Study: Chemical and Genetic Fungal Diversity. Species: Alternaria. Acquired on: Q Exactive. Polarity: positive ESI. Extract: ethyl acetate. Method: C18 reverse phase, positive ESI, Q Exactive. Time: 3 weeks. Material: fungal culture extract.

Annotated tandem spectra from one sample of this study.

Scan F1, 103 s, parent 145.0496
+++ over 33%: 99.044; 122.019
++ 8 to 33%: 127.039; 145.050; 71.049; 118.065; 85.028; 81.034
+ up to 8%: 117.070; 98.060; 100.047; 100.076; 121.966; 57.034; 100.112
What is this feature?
The ion is C6H9O4+. Confidence 1.00.
Fragment ions: 145.050 C6H9O4+ (precursor); 127.039 C6H7O3+ (H2O lost); 99.044 C5H7O2+ (CH2O2 lost); 85.028 C4H5O2+ (C2H4O2 lost); 81.034 C5H5O+ (CH2O2 + H2O lost); 71.049 C4H7O+ (C2H2O3 lost)

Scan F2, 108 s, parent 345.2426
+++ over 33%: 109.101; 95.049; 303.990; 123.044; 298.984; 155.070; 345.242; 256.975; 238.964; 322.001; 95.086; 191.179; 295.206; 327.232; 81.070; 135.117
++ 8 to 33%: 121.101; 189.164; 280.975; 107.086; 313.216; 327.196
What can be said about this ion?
The ion is C22H33O3+. Likely class: Prenol lipids. Confidence 1.00.
Fragment ions: 345.242 C22H33O3+ (precursor); 327.232 C22H31O2+ (H2O lost); 313.216 C21H29O2+ (CH4O lost); 295.206 C21H27O+ (CH6O2 lost); 191.179 C14H23+; 189.164 C14H21+; 155.070 C8H11O3+; 135.117 C10H15+; 123.044 C7H7O2+; 121.101 C9H13+; 109.101 C8H13+; 107.086 C8H11+; 95.086 C7H11+; 95.049 C6H7O+; 81.070 C6H9+

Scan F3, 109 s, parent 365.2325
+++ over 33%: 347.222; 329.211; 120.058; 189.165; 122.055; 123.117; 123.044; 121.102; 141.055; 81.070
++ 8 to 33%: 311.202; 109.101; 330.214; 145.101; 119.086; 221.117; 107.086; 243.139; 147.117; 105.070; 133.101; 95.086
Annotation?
The ion is C21H33O5+. Confidence 1.00.
Fragment ions: 347.222 C21H31O4+ (H2O lost); 329.211 C21H29O3+ (2 H2O lost); 311.202 C21H27O2+ (3 H2O lost); 221.117 C13H17O3+; 189.165 C14H21+; 147.117 C11H15+; 145.101 C11H13+; 141.055 C7H9O3+; 133.101 C10H13+; 123.117 C9H15+; 123.044 C7H7O2+; 121.102 C9H13+; 120.058 C8H8O+•; 119.086 C9H11+; 109.101 C8H13+; 107.086 C8H11+; 105.070 C8H9+; 95.086 C7H11+; 81.070 C6H9+

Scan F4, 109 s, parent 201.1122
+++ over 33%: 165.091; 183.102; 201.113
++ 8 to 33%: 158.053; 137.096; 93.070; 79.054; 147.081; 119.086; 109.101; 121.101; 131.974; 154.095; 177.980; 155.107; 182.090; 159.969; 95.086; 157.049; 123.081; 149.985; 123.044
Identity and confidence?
Likely formula C10H16O4 ([M+H]+, ion C10H17O4+). Confidence 0.93.
Fragment ions: 201.113 C10H17O4+ (precursor); 183.102 C10H15O3+ (H2O lost); 165.091 C10H13O2+ (2 H2O lost); 157.049 C7H9O4+ (C3H8 lost); 155.107 C9H15O2+ (CH2O2 lost); 147.081 C10H11O+ (3 H2O lost); 137.096 C9H13O+ (CH2O2 + H2O lost); 123.081 C8H11O+ (C2H6O3 lost); 123.044 C7H7O2+ (C3H10O2 lost); 121.101 C9H13+ (CH4O4 lost); 119.086 C9H11+ (CH6O4 lost); 109.101 C8H13+ (C2H4O4 lost); 95.086 C7H11+; 93.070 C7H9+; 79.054 C6H7+

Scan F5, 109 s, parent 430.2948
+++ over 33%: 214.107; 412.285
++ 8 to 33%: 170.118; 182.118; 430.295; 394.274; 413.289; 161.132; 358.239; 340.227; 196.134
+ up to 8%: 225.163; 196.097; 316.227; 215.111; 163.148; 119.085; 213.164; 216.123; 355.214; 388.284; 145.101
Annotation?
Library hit: CCC(C)c1c(O)c(C(=O)C2C3C(C)CC(C)CC3C=CC2C2(C)OC2C)c(O)n1C; C26H39NO4; [M+H]+.
Fragment ions: 430.295 C26H40NO4+ (precursor); 412.285 C26H38NO3+ (H2O lost); 394.274 C26H36NO2+ (2 H2O lost); 388.284 C24H38NO3+ (C2H2O lost); 340.227 C22H30NO2+ (C4H10O2 lost); 316.227 C20H30NO2+; 225.163 C17H21+; 214.107 C10H16NO4+; 213.164 C16H21+; 196.134 C11H18NO2+; 196.097 C10H14NO3+ from *C(=O)c1c(O)c(C(C)CC)n(C)c1O; 182.118 C10H16NO2+; 170.118 C9H16NO2+ from *c1c(O)c(C(C)CC)n(C)c1O; 163.148 C12H19+; 161.132 C12H17+; 145.101 C11H13+; 119.085 C9H11+

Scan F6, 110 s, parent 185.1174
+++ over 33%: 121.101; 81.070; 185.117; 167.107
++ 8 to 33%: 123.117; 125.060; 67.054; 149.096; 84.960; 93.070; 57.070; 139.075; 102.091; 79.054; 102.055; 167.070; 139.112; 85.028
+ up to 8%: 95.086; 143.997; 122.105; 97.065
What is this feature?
Likely formula C10H16O3 ([M+H]+, ion C10H17O3+). Confidence 0.93.
Fragment ions: 185.117 C10H17O3+ (precursor); 167.107 C10H15O2+ (H2O lost); 149.096 C10H13O+ (2 H2O lost); 139.112 C9H15O+ (CH2O2 lost); 139.075 C8H11O2+ (C2H6O lost); 125.060 C7H9O2+ (C3H8O lost); 123.117 C9H15+ (CH2O3 lost); 121.101 C9H13+ (CH2O2 + H2O lost); 97.065 C6H9O+ (C4H8O2 lost); 95.086 C7H11+ (C3H6O3 lost); 93.070 C7H9+ (C3H8O3 lost); 85.028 C4H5O2+; 81.070 C6H9+; 79.054 C6H7+; 67.054 C5H7+; 57.070 C4H9+

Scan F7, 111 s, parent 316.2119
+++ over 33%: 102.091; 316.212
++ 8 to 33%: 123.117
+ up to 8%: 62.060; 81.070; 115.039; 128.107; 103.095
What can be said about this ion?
Likely formula C16H29NO5 ([M+H]+, ion C16H30NO5+). Likely class: Fatty Acyls. Confidence 0.91.
Structure candidates for C16H29NO5 [M+H]+, most likely first: COC(=O)CCC(=O)OCCN1C(C)(C)CC(O)CC1(C)C: 11%; CC1(C)CC(OC(=O)CCCC(=O)O)CC(C)(C)N1CCO (in silico): 3%; COC(=O)CCC(=O)OC1CC(C)(C)N(CCO)C(C)(C)C1 (in silico): 3%; other: 83%
Fragment ions: 316.212 C16H30NO5+ (precursor); 123.117 C9H15+; 102.091 C5H12NO+; 81.070 C6H9+; 62.060 C2H8NO+

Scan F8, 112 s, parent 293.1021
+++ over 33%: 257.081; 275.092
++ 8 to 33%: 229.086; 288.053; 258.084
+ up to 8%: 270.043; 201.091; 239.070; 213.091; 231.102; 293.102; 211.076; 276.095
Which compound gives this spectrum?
[M+H]+ of Altenuene (C15H16O6); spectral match. c1c(OC)cc2c(c1O)C(=O)OC1(C)CC(O)C(O)C=C21.
Fragment ions: 293.102 C15H17O6+ (precursor); 275.092 C15H15O5+ (H2O lost); 257.081 C15H13O4+ (2 H2O lost); 239.070 C15H11O3+ (3 H2O lost); 231.102 C14H15O3+ (CH2O3 lost); 229.086 C14H13O3+ (CH2O2 + H2O lost); 213.091 C14H13O2+ (CH4O4 lost)
